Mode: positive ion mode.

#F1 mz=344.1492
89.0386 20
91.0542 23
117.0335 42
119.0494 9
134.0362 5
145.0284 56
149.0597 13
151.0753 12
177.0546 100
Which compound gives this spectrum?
Tentative: n-feruloyl-3-methoxytyramine (C19H21NO5, [M+H]+), COc1cc(C=CC(O)=NCCc2ccc(O)c(OC)c2)ccc1O, or a close isomer.
Peak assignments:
117.0335 = C8H5O+
119.0494 = C8H7O+
145.0284 = C9H5O2+
149.0597 = C9H9O2+
151.0753 = C9H11O2+
177.0546 = C10H9O3+

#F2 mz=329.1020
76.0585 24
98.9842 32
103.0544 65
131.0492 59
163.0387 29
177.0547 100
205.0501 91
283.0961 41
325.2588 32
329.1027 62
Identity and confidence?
The ion is C18H17O6+.
Peak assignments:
103.0544 = C8H7+
131.0492 = C9H7O+
163.0387 = C9H7O3+
177.0547 = C10H9O3+
205.0501 = C11H9O4+
283.0961 = C17H15O4+
329.1027 = C18H17O6+ (precursor)

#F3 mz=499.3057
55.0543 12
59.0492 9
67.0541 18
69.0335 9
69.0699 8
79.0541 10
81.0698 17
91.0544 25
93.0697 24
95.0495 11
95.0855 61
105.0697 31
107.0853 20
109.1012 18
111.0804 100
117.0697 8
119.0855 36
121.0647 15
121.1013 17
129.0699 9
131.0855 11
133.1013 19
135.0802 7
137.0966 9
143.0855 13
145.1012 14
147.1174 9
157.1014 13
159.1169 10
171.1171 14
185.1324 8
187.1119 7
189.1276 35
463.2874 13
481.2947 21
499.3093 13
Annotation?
The ion is C30H43O6+.
Peak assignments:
55.0543 = C4H7+
59.0492 = C3H7O+
67.0541 = C5H7+
69.0335 = C4H5O+
69.0699 = C5H9+
79.0541 = C6H7+
81.0698 = C6H9+
91.0544 = C7H7+
93.0697 = C7H9+
95.0495 = C6H7O+
95.0855 = C7H11+
105.0697 = C8H9+
107.0853 = C8H11+
109.1012 = C8H13+
111.0804 = C7H11O+
117.0697 = C9H9+
119.0855 = C9H11+
121.0647 = C8H9O+
121.1013 = C9H13+
129.0699 = C10H9+
131.0855 = C10H11+
133.1013 = C10H13+
135.0802 = C9H11O+
137.0966 = C9H13O+
143.0855 = C11H11+
145.1012 = C11H13+
147.1174 = C11H15+
157.1014 = C12H13+
159.1169 = C12H15+
171.1171 = C13H15+
185.1324 = C14H17+
187.1119 = C13H15O+
189.1276 = C13H17O+
481.2947 = C30H41O5+
499.3093 = C30H43O6+ (precursor)

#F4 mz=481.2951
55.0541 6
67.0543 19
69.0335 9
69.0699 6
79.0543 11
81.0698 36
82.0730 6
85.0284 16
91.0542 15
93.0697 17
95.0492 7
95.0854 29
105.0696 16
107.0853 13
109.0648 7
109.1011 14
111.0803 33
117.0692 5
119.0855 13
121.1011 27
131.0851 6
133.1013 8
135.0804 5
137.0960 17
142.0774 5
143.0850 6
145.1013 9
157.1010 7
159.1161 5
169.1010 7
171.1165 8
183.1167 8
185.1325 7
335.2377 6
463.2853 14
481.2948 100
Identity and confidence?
The ion is C30H41O5+. This ion alone may not settle the call. Co-elutes with F3, which gives this ion as a fragment: possibly formed in the source.
Peak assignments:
55.0541 = C4H7+
67.0543 = C5H7+
69.0335 = C4H5O+
69.0699 = C5H9+
79.0543 = C6H7+
81.0698 = C6H9+
85.0284 = C4H5O2+
91.0542 = C7H7+
93.0697 = C7H9+
95.0492 = C6H7O+
95.0854 = C7H11+
105.0696 = C8H9+
107.0853 = C8H11+
109.0648 = C7H9O+
109.1011 = C8H13+
111.0803 = C7H11O+
117.0692 = C9H9+
119.0855 = C9H11+
121.1011 = C9H13+
131.0851 = C10H11+
133.1013 = C10H13+
135.0804 = C9H11O+
137.0960 = C9H13O+
142.0774 = C11H10+•
143.0850 = C11H11+
145.1013 = C11H13+
157.1010 = C12H13+
159.1161 = C12H15+
169.1010 = C13H13+
171.1165 = C13H15+
183.1167 = C14H15+
185.1325 = C14H17+
335.2377 = C24H31O+
463.2853 = C30H39O4+
481.2948 = C30H41O5+ (precursor)

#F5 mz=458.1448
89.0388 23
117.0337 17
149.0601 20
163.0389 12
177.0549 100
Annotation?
The ion is C23H24NO9+. This ion alone may not settle the call.
Peak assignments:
89.0388 = C7H5+
117.0337 = C8H5O+
149.0601 = C9H9O2+
163.0389 = C9H7O3+
177.0549 = C10H9O3+

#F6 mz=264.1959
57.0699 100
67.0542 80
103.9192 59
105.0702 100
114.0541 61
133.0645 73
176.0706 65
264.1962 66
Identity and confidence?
The ion is C16H26NO2+.
Peak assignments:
57.0699 = C4H9+
67.0542 = C5H7+
105.0702 = C8H9+
114.0541 = C5H8NO2+
133.0645 = C9H9O+
264.1962 = C16H26NO2+ (precursor)

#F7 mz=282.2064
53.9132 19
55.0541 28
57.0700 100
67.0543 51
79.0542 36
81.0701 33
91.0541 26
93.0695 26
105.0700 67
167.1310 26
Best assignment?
The ion is C16H28NO3+.
Peak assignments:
55.0541 = C4H7+
57.0700 = C4H9+
67.0543 = C5H7+
79.0542 = C6H7+
81.0701 = C6H9+
91.0541 = C7H7+
93.0695 = C7H9+
105.0700 = C8H9+

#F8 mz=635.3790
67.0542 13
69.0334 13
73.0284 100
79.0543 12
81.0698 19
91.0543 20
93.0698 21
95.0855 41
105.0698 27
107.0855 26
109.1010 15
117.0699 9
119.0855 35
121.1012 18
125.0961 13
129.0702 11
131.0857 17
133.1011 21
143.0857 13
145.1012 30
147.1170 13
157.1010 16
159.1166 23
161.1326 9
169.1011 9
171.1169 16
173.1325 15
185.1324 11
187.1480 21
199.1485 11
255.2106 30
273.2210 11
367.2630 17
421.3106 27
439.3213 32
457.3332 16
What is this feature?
The ion is C35H55O10+.
Peak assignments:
67.0542 = C5H7+
69.0334 = C4H5O+
73.0284 = C3H5O2+
79.0543 = C6H7+
81.0698 = C6H9+
91.0543 = C7H7+
93.0698 = C7H9+
95.0855 = C7H11+
105.0698 = C8H9+
107.0855 = C8H11+
109.1010 = C8H13+
117.0699 = C9H9+
119.0855 = C9H11+
121.1012 = C9H13+
125.0961 = C8H13O+
129.0702 = C10H9+
131.0857 = C10H11+
133.1011 = C10H13+
143.0857 = C11H11+
145.1012 = C11H13+
147.1170 = C11H15+
157.1010 = C12H13+
159.1166 = C12H15+
161.1326 = C12H17+
169.1011 = C13H13+
171.1169 = C13H15+
173.1325 = C13H17+
185.1324 = C14H17+
187.1480 = C14H19+
199.1485 = C15H19+
255.2106 = C19H27+
273.2210 = C19H29O+
367.2630 = C25H35O2+
421.3106 = C29H41O2+
439.3213 = C29H43O3+

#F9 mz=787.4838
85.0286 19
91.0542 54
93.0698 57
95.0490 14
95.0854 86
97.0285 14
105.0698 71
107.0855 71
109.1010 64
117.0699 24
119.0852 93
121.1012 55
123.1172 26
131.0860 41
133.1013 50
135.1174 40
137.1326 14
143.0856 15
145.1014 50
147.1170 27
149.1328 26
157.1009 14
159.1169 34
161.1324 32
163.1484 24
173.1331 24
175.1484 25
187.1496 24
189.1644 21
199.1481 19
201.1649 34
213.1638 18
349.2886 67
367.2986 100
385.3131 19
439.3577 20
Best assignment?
Likely formula C41H70O14 ([M+H]+, ion C41H71O14+).
Peak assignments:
85.0286 = C4H5O2+
91.0542 = C7H7+
93.0698 = C7H9+
95.0490 = C6H7O+
95.0854 = C7H11+
97.0285 = C5H5O2+
105.0698 = C8H9+
107.0855 = C8H11+
109.1010 = C8H13+
117.0699 = C9H9+
119.0852 = C9H11+
121.1012 = C9H13+
123.1172 = C9H15+
131.0860 = C10H11+
133.1013 = C10H13+
135.1174 = C10H15+
137.1326 = C10H17+
143.0856 = C11H11+
145.1014 = C11H13+
147.1170 = C11H15+
149.1328 = C11H17+
157.1009 = C12H13+
159.1169 = C12H15+
161.1324 = C12H17+
163.1484 = C12H19+
173.1331 = C13H17+
175.1484 = C13H19+
189.1644 = C14H21+
199.1481 = C15H19+
213.1638 = C16H21+
349.2886 = C26H37+
367.2986 = C26H39O+
439.3577 = C30H47O2+

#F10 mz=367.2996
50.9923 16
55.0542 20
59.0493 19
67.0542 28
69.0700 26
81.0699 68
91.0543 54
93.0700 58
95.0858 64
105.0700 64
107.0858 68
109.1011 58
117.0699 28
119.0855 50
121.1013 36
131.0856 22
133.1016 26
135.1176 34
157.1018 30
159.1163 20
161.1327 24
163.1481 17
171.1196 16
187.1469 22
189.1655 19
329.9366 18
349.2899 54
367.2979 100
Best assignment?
The ion is C26H39O+.
Peak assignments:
55.0542 = C4H7+
59.0493 = C3H7O+
67.0542 = C5H7+
69.0700 = C5H9+
81.0699 = C6H9+
91.0543 = C7H7+
93.0700 = C7H9+
95.0858 = C7H11+
105.0700 = C8H9+
107.0858 = C8H11+
109.1011 = C8H13+
117.0699 = C9H9+
119.0855 = C9H11+
121.1013 = C9H13+
131.0856 = C10H11+
133.1016 = C10H13+
135.1176 = C10H15+
157.1018 = C12H13+
159.1163 = C12H15+
161.1327 = C12H17+
163.1481 = C12H19+
349.2899 = C26H37+
367.2979 = C26H39O+ (precursor)

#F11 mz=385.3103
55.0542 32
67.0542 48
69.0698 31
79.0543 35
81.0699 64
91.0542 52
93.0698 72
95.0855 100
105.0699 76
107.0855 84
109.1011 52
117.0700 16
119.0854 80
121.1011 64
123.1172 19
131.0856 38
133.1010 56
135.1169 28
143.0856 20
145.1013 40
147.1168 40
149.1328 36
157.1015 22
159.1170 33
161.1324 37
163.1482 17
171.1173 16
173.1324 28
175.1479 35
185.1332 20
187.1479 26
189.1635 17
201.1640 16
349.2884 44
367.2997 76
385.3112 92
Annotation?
The ion is C26H41O2+. Possibly an in-source product of F9.
Peak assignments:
55.0542 = C4H7+
67.0542 = C5H7+
69.0698 = C5H9+
79.0543 = C6H7+
81.0699 = C6H9+
91.0542 = C7H7+
93.0698 = C7H9+
95.0855 = C7H11+
105.0699 = C8H9+
107.0855 = C8H11+
109.1011 = C8H13+
117.0700 = C9H9+
119.0854 = C9H11+
121.1011 = C9H13+
123.1172 = C9H15+
131.0856 = C10H11+
133.1010 = C10H13+
135.1169 = C10H15+
143.0856 = C11H11+
145.1013 = C11H13+
147.1168 = C11H15+
149.1328 = C11H17+
157.1015 = C12H13+
159.1170 = C12H15+
161.1324 = C12H17+
163.1482 = C12H19+
171.1173 = C13H15+
173.1324 = C13H17+
175.1479 = C13H19+
185.1332 = C14H17+
187.1479 = C14H19+
189.1635 = C14H21+
201.1640 = C15H21+
349.2884 = C26H37+
367.2997 = C26H39O+
385.3112 = C26H41O2+ (precursor)

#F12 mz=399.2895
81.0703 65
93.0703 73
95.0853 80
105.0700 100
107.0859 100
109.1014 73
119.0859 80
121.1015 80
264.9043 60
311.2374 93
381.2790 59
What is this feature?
The ion is C26H39O3+.
Peak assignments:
81.0703 = C6H9+
93.0703 = C7H9+
95.0853 = C7H11+
105.0700 = C8H9+
107.0859 = C8H11+
109.1014 = C8H13+
119.0859 = C9H11+
121.1015 = C9H13+
311.2374 = C22H31O+
381.2790 = C26H37O2+

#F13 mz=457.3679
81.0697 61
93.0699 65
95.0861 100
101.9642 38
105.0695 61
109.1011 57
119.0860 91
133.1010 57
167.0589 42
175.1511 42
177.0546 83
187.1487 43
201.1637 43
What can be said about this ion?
The ion is C30H49O3+.
Peak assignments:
81.0697 = C6H9+
93.0699 = C7H9+
95.0861 = C7H11+
105.0695 = C8H9+
109.1011 = C8H13+
119.0860 = C9H11+
133.1010 = C10H13+
177.0546 = C10H9O3+
187.1487 = C14H19+
201.1637 = C15H21+

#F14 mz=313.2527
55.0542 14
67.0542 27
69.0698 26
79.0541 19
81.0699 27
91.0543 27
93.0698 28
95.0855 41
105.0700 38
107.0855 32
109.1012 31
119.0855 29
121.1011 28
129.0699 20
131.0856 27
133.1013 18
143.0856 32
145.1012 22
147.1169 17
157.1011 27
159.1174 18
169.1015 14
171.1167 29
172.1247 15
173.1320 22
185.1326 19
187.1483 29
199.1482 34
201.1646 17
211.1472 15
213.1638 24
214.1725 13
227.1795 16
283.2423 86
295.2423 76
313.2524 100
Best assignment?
The ion is C22H33O+.
Peak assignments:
55.0542 = C4H7+
67.0542 = C5H7+
69.0698 = C5H9+
79.0541 = C6H7+
81.0699 = C6H9+
91.0543 = C7H7+
93.0698 = C7H9+
95.0855 = C7H11+
105.0700 = C8H9+
107.0855 = C8H11+
109.1012 = C8H13+
119.0855 = C9H11+
121.1011 = C9H13+
129.0699 = C10H9+
131.0856 = C10H11+
133.1013 = C10H13+
143.0856 = C11H11+
145.1012 = C11H13+
147.1169 = C11H15+
157.1011 = C12H13+
159.1174 = C12H15+
169.1015 = C13H13+
171.1167 = C13H15+
172.1247 = C13H16+•
173.1320 = C13H17+
185.1326 = C14H17+
187.1483 = C14H19+
199.1482 = C15H19+
201.1646 = C15H21+
211.1472 = C16H19+
213.1638 = C16H21+
214.1725 = C16H22+•
227.1795 = C17H23+
283.2423 = C21H31+
295.2423 = C22H31+
313.2524 = C22H33O+ (precursor)

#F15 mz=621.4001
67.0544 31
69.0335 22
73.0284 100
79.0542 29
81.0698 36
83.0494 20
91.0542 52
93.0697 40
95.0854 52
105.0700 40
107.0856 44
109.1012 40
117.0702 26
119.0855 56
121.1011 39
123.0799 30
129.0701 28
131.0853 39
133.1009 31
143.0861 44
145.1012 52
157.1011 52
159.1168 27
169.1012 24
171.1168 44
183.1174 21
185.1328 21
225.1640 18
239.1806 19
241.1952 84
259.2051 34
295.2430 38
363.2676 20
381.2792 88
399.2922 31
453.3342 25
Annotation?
The ion is C35H57O9+. Likely class: Steroids and steroid derivatives.
Peak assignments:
67.0544 = C5H7+
69.0335 = C4H5O+
73.0284 = C3H5O2+
79.0542 = C6H7+
81.0698 = C6H9+
83.0494 = C5H7O+
91.0542 = C7H7+
93.0697 = C7H9+
95.0854 = C7H11+
105.0700 = C8H9+
107.0856 = C8H11+
109.1012 = C8H13+
117.0702 = C9H9+
119.0855 = C9H11+
121.1011 = C9H13+
123.0799 = C8H11O+
129.0701 = C10H9+
131.0853 = C10H11+
133.1009 = C10H13+
143.0861 = C11H11+
145.1012 = C11H13+
157.1011 = C12H13+
159.1168 = C12H15+
169.1012 = C13H13+
171.1168 = C13H15+
183.1174 = C14H15+
185.1328 = C14H17+
225.1640 = C17H21+
241.1952 = C18H25+
259.2051 = C18H27O+
295.2430 = C22H31+
381.2792 = C26H37O2+

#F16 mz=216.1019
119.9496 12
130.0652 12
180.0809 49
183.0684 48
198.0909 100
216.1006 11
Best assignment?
Likely formula C13H13NO2 ([M+H]+, ion C13H14NO2+).
Chance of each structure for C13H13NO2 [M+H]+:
24% 2-(2,5-dimethylpyrrol-1-yl)benzoic acid, Cc1ccc(C)n1-c1ccccc1C(=O)O
76% other
Peak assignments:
130.0652 = C9H8N+
180.0809 = C13H10N+
183.0684 = C12H9NO+•
198.0909 = C13H12NO+
216.1006 = C13H14NO2+ (precursor)

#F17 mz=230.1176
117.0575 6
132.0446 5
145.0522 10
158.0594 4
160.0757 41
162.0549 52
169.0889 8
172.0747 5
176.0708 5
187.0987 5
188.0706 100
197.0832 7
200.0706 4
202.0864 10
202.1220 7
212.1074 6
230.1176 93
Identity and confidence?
The ion is C14H16NO2+.
Peak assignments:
132.0446 = C8H6NO+
158.0594 = C10H8NO+
160.0757 = C10H10NO+
162.0549 = C9H8NO2+
172.0747 = C11H10NO+
176.0708 = C10H10NO2+
188.0706 = C11H10NO2+
200.0706 = C12H10NO2+
202.0864 = C12H12NO2+
202.1220 = C13H16NO+
212.1074 = C14H14NO+
230.1176 = C14H16NO2+ (precursor)

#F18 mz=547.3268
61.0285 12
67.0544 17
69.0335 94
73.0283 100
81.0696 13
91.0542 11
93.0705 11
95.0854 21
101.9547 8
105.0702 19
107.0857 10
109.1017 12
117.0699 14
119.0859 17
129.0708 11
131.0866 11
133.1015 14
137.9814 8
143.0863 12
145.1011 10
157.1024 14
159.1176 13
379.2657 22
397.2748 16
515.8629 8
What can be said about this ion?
The ion is C31H47O8+.
Chance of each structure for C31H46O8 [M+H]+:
28% CC1CC(=O)OC2CC3(C)C4=CCC5C(C)(C)C(OC6OCC(O)C(O)C6O)CCC56CC46C(O)CC3(C)C12
3% CC1CC(=O)OC2CC3(C)C4CC(=O)C5C(C)(C)C(OC6OCC(O)C(O)C6O)CCC56CC46CCC3(C)C12 (in silico)
69% other
Peak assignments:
61.0285 = C2H5O2+
67.0544 = C5H7+
69.0335 = C4H5O+
73.0283 = C3H5O2+
81.0696 = C6H9+
91.0542 = C7H7+
93.0705 = C7H9+
95.0854 = C7H11+
105.0702 = C8H9+
107.0857 = C8H11+
109.1017 = C8H13+
117.0699 = C9H9+
119.0859 = C9H11+
129.0708 = C10H9+
133.1015 = C10H13+
143.0863 = C11H11+
145.1011 = C11H13+
159.1176 = C12H15+
397.2748 = C26H37O3+

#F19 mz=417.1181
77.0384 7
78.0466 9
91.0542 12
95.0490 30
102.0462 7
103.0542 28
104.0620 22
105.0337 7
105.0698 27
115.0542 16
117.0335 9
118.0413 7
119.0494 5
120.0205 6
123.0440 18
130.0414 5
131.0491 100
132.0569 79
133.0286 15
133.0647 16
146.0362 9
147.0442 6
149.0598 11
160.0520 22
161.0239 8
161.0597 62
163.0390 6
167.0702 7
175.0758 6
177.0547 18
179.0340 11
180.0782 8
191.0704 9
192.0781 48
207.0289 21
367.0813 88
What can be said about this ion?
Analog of Cleomiscosin A (COc1cc(C2Oc3c(OC)cc4ccc(=O)oc4c3OC2CO)ccc1O); mass difference +30.0106, +CH2O. So [M+H]+ of C21H20O9. Treat the relationship as a lead only.
Peak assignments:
91.0542 = C7H7+
95.0490 = C6H7O+
103.0542 = C8H7+
105.0698 = C8H9+
115.0542 = C9H7+
119.0494 = C8H7O+
123.0440 = C7H7O2+
131.0491 = C9H7O+
132.0569 = C9H8O+•
133.0286 = C8H5O2+
133.0647 = C9H9O+
147.0442 = C9H7O2+
149.0598 = C9H9O2+
160.0520 = C10H8O2+•
161.0239 = C9H5O3+
161.0597 = C10H9O2+
163.0390 = C9H7O3+
167.0702 = C9H11O3+
175.0758 = C11H11O2+
177.0547 = C10H9O3+
179.0340 = C9H7O4+
191.0704 = C11H11O3+
192.0781 = C11H12O3+•
207.0289 = C10H7O5+
367.0813 = C20H15O7+
